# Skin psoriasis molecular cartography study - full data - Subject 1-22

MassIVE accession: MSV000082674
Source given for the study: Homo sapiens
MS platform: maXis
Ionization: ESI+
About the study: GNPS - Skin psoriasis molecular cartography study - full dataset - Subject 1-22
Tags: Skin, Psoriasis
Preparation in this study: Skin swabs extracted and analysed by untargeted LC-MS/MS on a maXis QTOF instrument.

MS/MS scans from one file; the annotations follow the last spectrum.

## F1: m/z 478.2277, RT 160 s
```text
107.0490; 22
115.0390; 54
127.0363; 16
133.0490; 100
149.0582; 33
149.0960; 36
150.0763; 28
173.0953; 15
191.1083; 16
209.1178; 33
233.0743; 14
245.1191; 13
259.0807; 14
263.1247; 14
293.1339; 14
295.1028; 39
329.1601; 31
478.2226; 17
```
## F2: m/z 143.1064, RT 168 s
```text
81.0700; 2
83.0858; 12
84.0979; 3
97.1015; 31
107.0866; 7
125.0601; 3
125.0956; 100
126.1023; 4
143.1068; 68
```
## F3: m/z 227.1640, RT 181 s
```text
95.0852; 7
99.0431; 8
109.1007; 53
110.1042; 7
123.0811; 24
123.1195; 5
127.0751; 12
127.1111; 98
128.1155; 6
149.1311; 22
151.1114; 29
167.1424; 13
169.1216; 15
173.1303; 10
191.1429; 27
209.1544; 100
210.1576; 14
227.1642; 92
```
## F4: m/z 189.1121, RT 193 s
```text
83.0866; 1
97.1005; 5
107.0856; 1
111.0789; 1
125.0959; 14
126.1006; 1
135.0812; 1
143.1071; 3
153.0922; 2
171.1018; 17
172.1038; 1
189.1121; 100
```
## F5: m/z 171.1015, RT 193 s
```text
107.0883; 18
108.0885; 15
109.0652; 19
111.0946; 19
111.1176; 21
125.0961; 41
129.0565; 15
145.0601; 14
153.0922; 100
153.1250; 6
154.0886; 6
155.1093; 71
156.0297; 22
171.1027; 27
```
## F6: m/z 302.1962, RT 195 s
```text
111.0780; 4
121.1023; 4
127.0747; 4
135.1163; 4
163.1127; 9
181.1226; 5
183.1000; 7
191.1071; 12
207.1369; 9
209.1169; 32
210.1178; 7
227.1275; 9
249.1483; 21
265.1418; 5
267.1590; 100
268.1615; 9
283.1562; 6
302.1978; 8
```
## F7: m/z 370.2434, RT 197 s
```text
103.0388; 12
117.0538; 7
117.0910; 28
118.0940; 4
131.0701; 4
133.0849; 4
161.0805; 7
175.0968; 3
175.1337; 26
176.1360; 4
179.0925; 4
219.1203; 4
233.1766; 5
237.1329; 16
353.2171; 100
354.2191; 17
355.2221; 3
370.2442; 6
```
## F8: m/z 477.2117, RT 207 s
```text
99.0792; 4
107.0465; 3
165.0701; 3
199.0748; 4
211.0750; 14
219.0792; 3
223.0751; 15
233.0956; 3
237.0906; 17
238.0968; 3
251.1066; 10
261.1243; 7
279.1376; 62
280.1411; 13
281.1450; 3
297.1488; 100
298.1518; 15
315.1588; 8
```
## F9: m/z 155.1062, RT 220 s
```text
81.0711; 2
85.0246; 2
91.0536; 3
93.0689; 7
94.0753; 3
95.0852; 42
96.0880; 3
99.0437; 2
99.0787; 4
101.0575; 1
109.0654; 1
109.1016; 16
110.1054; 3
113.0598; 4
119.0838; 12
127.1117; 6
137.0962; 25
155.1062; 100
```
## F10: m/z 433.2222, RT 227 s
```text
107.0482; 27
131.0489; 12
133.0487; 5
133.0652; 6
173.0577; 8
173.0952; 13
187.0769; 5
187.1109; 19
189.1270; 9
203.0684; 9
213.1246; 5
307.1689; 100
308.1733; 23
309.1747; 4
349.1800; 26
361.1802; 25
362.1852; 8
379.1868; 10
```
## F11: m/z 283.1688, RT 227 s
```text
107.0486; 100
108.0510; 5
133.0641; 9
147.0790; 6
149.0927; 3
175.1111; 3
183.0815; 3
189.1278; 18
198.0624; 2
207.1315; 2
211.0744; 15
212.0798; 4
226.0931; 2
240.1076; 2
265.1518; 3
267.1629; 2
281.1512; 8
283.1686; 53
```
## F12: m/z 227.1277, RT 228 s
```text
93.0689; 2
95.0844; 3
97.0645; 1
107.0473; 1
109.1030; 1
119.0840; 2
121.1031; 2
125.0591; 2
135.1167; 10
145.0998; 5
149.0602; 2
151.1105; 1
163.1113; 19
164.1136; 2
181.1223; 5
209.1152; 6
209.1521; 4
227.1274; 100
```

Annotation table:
F1 (478.2277): Ion formula C21H36NO11+; adduct and structure open. Estimated probability 1.00.
Peak formulas, by exact mass: 107.0490 = C7H7O+; 115.0390 = C5H7O3+; 133.0490 = C5H9O4+; 149.0960 = C10H13O+; 150.0763 = C5H12NO4+; 173.0953 = C12H13O+; 209.1178 = C12H17O3+; 245.1191 = C18H15N+•; 259.0807 = C11H15O7+; 295.1028 = C11H19O9+ loss of C10H17NO2; 329.1601 = C16H25O7+ loss of C5H11NO4; 478.2226 = precursor
F2 (143.1064): Ion formula C8H15O2+; adduct and structure open. Possibly formed in the source. Estimated probability 1.00.
Peak formulas, by exact mass: 83.0858 = C6H11+ loss of C2H4O2; 97.1015 = C7H13+ loss of CH2O2; 107.0866 = C8H11+ loss of 2 H2O; 125.0956 = C8H13O+ loss of H2O; 143.1068 = precursor
F3 (227.1640): Ion formula C13H23O3+; adduct and structure open.
Peak formulas, by exact mass: 95.0852 = C7H11+ loss of C6H12O3; 99.0431 = C5H7O2+ loss of C8H16O; 109.1007 = C8H13+ loss of C5H10O3; 123.0811 = C8H11O+ loss of C5H12O2; 127.0751 = C7H11O2+ loss of C6H12O; 127.1111 = C8H15O+ loss of C5H8O2; 151.1114 = C10H15O+ loss of C3H8O2; 167.1424 = C11H19O+ loss of C2H4O2; 169.1216 = C10H17O2+ loss of C3H6O; 191.1429 = C13H19O+ loss of 2 H2O; 209.1544 = C13H21O2+ loss of H2O; 227.1642 = precursor
F4 (189.1121): Azelaic acid, C9H16O4, [M+H]+, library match (level 2). SMILES C(CCCCC(=O)O)CCC(=O)O.
Peak formulas, by exact mass: 83.0866 = C6H11+ loss of C3H6O4; 97.1005 = C7H13+ loss of C2H4O4; 107.0856 = C8H11+ loss of CH6O4; 125.0959 = C8H13O+ loss of CH2O2 + H2O; 135.0812 = C9H11O+ loss of 3 H2O; 143.1071 = C8H15O2+ loss of CH2O2; 171.1018 = C9H15O3+ loss of H2O; 189.1121 = precursor
F5 (171.1015): Ion formula C9H15O3+; adduct and structure open. Possibly formed in the source. Estimated probability 0.96.
Peak formulas, by exact mass: 109.0652 = C7H9O+ loss of C2H6O2; 125.0961 = C8H13O+ loss of CH2O2; 153.0922 = C9H13O2+ loss of H2O; 171.1027 = precursor
F6 (302.1962): C15H28NO5+; most likely C15H24O5 as [M+NH4]+. No structure assigned.
Peak formulas, by exact mass: 121.1023 = C9H13+ loss of C6H15NO5; 127.0747 = C7H11O2+ loss of C8H17NO3; 135.1163 = C10H15+ loss of C5H13NO5; 163.1127 = C11H15O+ loss of C4H13NO4; 181.1226 = C11H17O2+ loss of C4H11NO3; 191.1071 = C12H15O2+ loss of C3H13NO3; 207.1369 = C13H19O2+ loss of C2H9NO3; 209.1169 = C12H17O3+ loss of C3H11NO2; 227.1275 = C12H19O4+ loss of C3H9NO; 249.1483 = C15H21O3+ loss of 2 H2O + NH3; 267.1590 = C15H23O4+ loss of H2O + NH3; 302.1978 = precursor
F7 (370.2434): C16H36NO8+; most likely C16H32O8 as [M+NH4]+. No structure assigned.
Peak formulas, by exact mass: 103.0388 = C4H7O3+; 117.0538 = C5H9O3+; 117.0910 = C6H13O2+; 133.0849 = C6H13O3+; 161.0805 = C7H13O4+; 175.1337 = C9H19O3+ loss of C7H17NO5; 179.0925 = C7H15O5+ loss of C9H21NO3; 237.1329 = C10H21O6+ loss of C6H15NO2; 353.2171 = C16H33O8+ loss of NH3; 370.2442 = precursor
F8 (477.2117): C25H33O9+; most likely C25H32O9 as [M+H]+. No structure assigned.
Peak formulas, by exact mass: 211.0750 = C14H11O2+; 223.0751 = C15H11O2+; 237.0906 = C16H13O2+; 251.1066 = C17H15O2+; 279.1376 = C19H19O2+ loss of C6H14O7; 297.1488 = C19H21O3+ loss of C6H12O6; 315.1588 = C19H23O4+ loss of C6H10O5
F9 (155.1062): C9H15O2+; most likely C9H14O2 as [M+H]+. No structure assigned.
Peak formulas, by exact mass: 81.0711 = C6H9+ loss of C3H6O2; 91.0536 = C7H7+ loss of C2H8O2; 93.0689 = C7H9+ loss of C2H6O2; 95.0852 = C7H11+ loss of C2H4O2; 99.0437 = C5H7O2+ loss of C4H8; 109.1016 = C8H13+ loss of CH2O2; 113.0598 = C6H9O2+ loss of C3H6; 127.1117 = C8H15O+ loss of CO; 137.0962 = C9H13O+ loss of H2O; 155.1062 = precursor
Candidates for C9H14O2 [M+H]+, with the chance of each: 14% 5-pent-1-enyloxolan-2-one, CCCC=CC1CCC(=O)O1; 4% 5-(3-methylbut-1-enyl)oxolan-2-one, CC(C)C=CC1CCC(=O)O1; 82% other
F10 (433.2222): C24H33O7+; most likely C24H32O7 as [M+H]+. No structure assigned.
Peak formulas, by exact mass: 107.0482 = C7H7O+; 131.0489 = C9H7O+; 133.0487 = C5H9O4+; 133.0652 = C9H9O+; 173.0952 = C12H13O+; 187.1109 = C13H15O+; 189.1270 = C13H17O+; 307.1689 = C21H23O2+ loss of C3H10O5; 349.1800 = C23H25O3+ loss of CH8O4; 361.1802 = C24H25O3+ loss of H8O4
F11 (283.1688): Ion formula C19H23O2+; adduct and structure open. Estimated probability 1.00.
Peak formulas, by exact mass: 107.0486 = C7H7O+ loss of C12H16O; 133.0641 = C9H9O+ loss of C10H14O; 189.1278 = C13H17O+ loss of C6H6O; 211.0744 = C14H11O2+ loss of C5H12; 283.1686 = precursor
Candidates for C19H24O3 [M+H-H2O]+, with the chance of each: 10% Centrolobol, Oc1ccc(CCCCC(O)CCc2ccc(O)cc2)cc1; 90% other
F12 (227.1277): C12H19O4+; most likely C12H18O4 as [M+H]+. No structure assigned. Estimated probability 0.91.
Peak formulas, by exact mass: 93.0689 = C7H9+ loss of C5H10O4; 95.0844 = C7H11+ loss of C5H8O4; 97.0645 = C6H9O+ loss of C6H10O3; 125.0591 = C7H9O2+ loss of C5H10O2; 135.1167 = C10H15+ loss of C2H4O4; 149.0602 = C9H9O2+ loss of C3H10O2; 151.1105 = C10H15O+ loss of C2H4O3; 163.1113 = C11H15O+ loss of CH2O2 + H2O; 181.1223 = C11H17O2+ loss of CH2O2; 227.1274 = precursor
